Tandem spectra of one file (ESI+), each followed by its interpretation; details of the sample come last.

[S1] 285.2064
strong (>30%): 69.0708 [C5H9+] 81.0707 [C6H9+] 95.0862 [C7H11+] 93.0706 [C7H9+] 97.0655 [C6H9O+] 109.1018 [C8H13+] 121.1017 [C9H13+] 109.0655 [C7H9O+] 135.1172 [C10H15+] 107.0861 [C8H11+] 119.0860 [C9H11+] 67.0552 [C5H7+] 83.0863 [C6H11+] 79.0550 [C6H7+] 137.0599 [C8H9O2+] 133.1015 [C10H13+] 113.0603 147.1173 [C11H15+]
Result: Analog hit: Nephrosteranic acid | CCCCCCCCCCCC1OC(=O)C(C)C1C(=O)O | [M+H]+ | delta -14.0157 | -CH2. 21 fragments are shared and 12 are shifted. Likely C16H28O4, observed as [M+H]+. Treat the relationship as a lead only. RT = 859 s

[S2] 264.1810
strong (>30%): 123.1174 [C9H15+] 201.1491 [C11H21O3+ (CH5NO2 lost)]
medium (5-30%): 141.1277 [C9H17O+] 81.0707 [C6H9+] 147.1175 [C11H15+] 67.0552 [C5H7+]
weak (<5%): 165.1280 [C11H17O+ (CH9NO4 lost)]
Result: Tentative composition C12H26NO5+. RT = 861 s

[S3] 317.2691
strong (>30%): 97.1019 [C7H13+] 83.0863 [C6H11+] 69.0708 263.2375 [C18H31O+ (3 H2O lost)] 111.1174 [C8H15+] 95.0862 [C7H11+] 245.2270 [C18H29+ (H8O4 lost)] 81.0707 [C6H9+] 109.1018 [C8H13+] 149.1330 [C11H17+] 135.1172 [C10H15+]
medium (5-30%): 121.1017 [C9H13+] 161.1331 [C12H17+] 147.1172 [C11H15+] 163.1486 [C12H19+] 123.1174 [C9H15+] 107.0862 [C8H11+] 133.1016 [C10H13+]
Result: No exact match. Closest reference: 8-hydroxy-8-(3-octyloxiran-2-yl)octanoic acid, CCCCCCCCC1OC1C(O)CCCCCCC(=O)O ([M+H]+ 315.2530), shifted by +2.0157 (+H2). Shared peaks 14, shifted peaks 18. That gives C18H36O4 ([M+H]+). Treat the relationship as a lead only. RT = 861 s

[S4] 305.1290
strong (>30%): 245.1078 [C17H13N2+ (C2H4O2 lost)] 305.1281 [precursor]
medium (5-30%): 287.1160 95.0860 [C7H11+] 151.0758 [C9H11O2+] 81.0707 [C6H9+] 109.0653 [C7H9O+] 121.1016
weak (<5%): 109.1016 107.0860 [C8H11+] 93.0705 [C7H9+]
Result: Ion C19H17N2O2+, likely [M+H]+ of C19H16N2O2; structure open. Likely class: Indoles and derivatives. RT = 861 s.
Chance of each structure for C19H16N2O2 [M+H]+: bis(1H-indol-3-yl)methyl acetate, CC(=O)OC(c1c[nH]c2ccccc12)c1c[nH]c2ccccc12: 0.07 | O=C(O)CCc1c(-c2c[nH]c3ccccc23)[nH]c2ccccc12 (in silico): 0.07 | none of these: 0.86

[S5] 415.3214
strong (>30%): 255.2115 [C19H27+] 397.3114 [C27H41O2+ (H2O lost)] 213.1645 [C16H21+] 95.0863 [C7H11+] 161.1328 [C12H17+]
medium (5-30%): 97.1019 [C7H13+] 81.0707 [C6H9+] 107.0861 [C8H11+] 254.2032 [C19H26+•] 241.1955 [C18H25+] 135.1172 [C10H15+] 145.1013 [C11H13+] 159.1173 [C12H15+] 121.1015 [C9H13+] 201.1648 [C15H21+] 109.1017 [C8H13+] 147.1173 [C11H15+] 133.1017 [C10H13+]
Result: The ion is C27H43O3+. Likely class: Steroids and steroid derivatives. RT = 864 s

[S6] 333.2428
strong (>30%): 297.2218 [C21H29O+ (2 H2O lost)] 95.0862 [C7H11+] 255.2115 [C19H27+ (C2H6O3 lost)] 81.0706 [C6H9+] 109.1017 [C8H13+] 147.1171 [C11H15+] 121.1016 [C9H13+] 133.1014 [C10H13+] 85.0654 [C5H9O+] 107.0862 [C8H11+] 111.0810 [C7H11O+]
medium (5-30%): 173.1331 [C13H17+] 135.1171 [C10H15+] 159.1174 [C12H15+] 273.2220 [C19H29O+ (C2H4O2 lost)] 93.0706 [C7H9+] 161.1326 [C12H17+] 145.1019 [C11H13+]
Result: Ion C21H33O3+, likely [M+H]+ of C21H32O3; structure open. RT = 865 s.
Chance of each structure for C21H32O3 [M+H]+: 11alpha-Hydroxy-5beta-pregnane-3,20-dione, CC(=O)C1CCC2C3CCC4CC(=O)CCC4(C)C3C(O)CC12C: 0.30 | CC(=O)C1CCC2C3CCC4CC(O)CCC4(C)C3C3OC3C12C: 0.13 | 12-hydroxypregnane-3,20-dione, CC(=O)C1CCC2C3CCC4CC(=O)CCC4(C)C3CC(O)C12C: 0.05 | 5beta-dihydrodeoxycorticosterone, CC12CCC(=O)CC1CCC1C2CCC2(C)C(C(=O)CO)CCC12: 0.03 | none of these: 0.49

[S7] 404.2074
strong (>30%): 105.0704 [C8H9+] 121.0653 [C8H9O+]
medium (5-30%): 69.0344 [C4H5O+] 129.0551 [C6H9O3+] 147.0656 [C6H11O4+] 93.0706 [C7H9+]
Result: Ion C22H30NO6+, likely [M+NH4]+ of C22H26O6; structure open. RT = 866 s.
Chance of each structure for C22H26O6 [M+NH4]+: Cc1ccc(C2OC3COC(c4ccc(C)cc4)OC3C(C(O)CO)O2)cc1: 0.47 | Cc1ccc(C2OCC(C(O)C(O)C3COC(c4ccc(C)cc4)O3)O2)cc1: 0.09 | Cc1ccccc1C1OC2COC(c3ccccc3C)OC2C(C(O)CO)O1: 0.04 | Cc1ccc(C2OCC(C3OC(c4ccc(C)cc4)OC3C(O)CO)O2)cc1: 0.03 | none of these: 0.37

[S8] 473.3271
strong (>30%): 149.0965 [C10H13O+] 187.1487 [C14H19+] 135.1172 [C10H15+] 185.1331 [C14H17+] 175.1487 [C13H19+] 95.0862 [C7H11+] 161.1329 [C12H17+] 173.1329 [C13H17+] 159.1173 [C12H15+] 199.1487 [C15H19+]
medium (5-30%): 147.1173 [C11H15+] 233.1540 [C15H21O2+] 109.1018 [C8H13+] 231.1387 [C15H19O2+] 107.0862 [C8H11+] 217.1590 [C15H21O+] 201.1642 [C15H21+] 191.1439 [C13H19O+]
Result: Ion C29H45O5+, likely [M+H]+ of C29H44O5; structure open. RT = 867 s

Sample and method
Organism or sample type: Mus musculus
Mass spectrometer: Q-Exactive
Study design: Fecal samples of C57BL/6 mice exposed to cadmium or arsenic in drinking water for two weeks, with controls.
Time: 2 weeks exposure
Strain: C57BL/6
Medium: drinking water
Method: nanoLC Q-Exactive positive DDA
Material: feces
Dataset: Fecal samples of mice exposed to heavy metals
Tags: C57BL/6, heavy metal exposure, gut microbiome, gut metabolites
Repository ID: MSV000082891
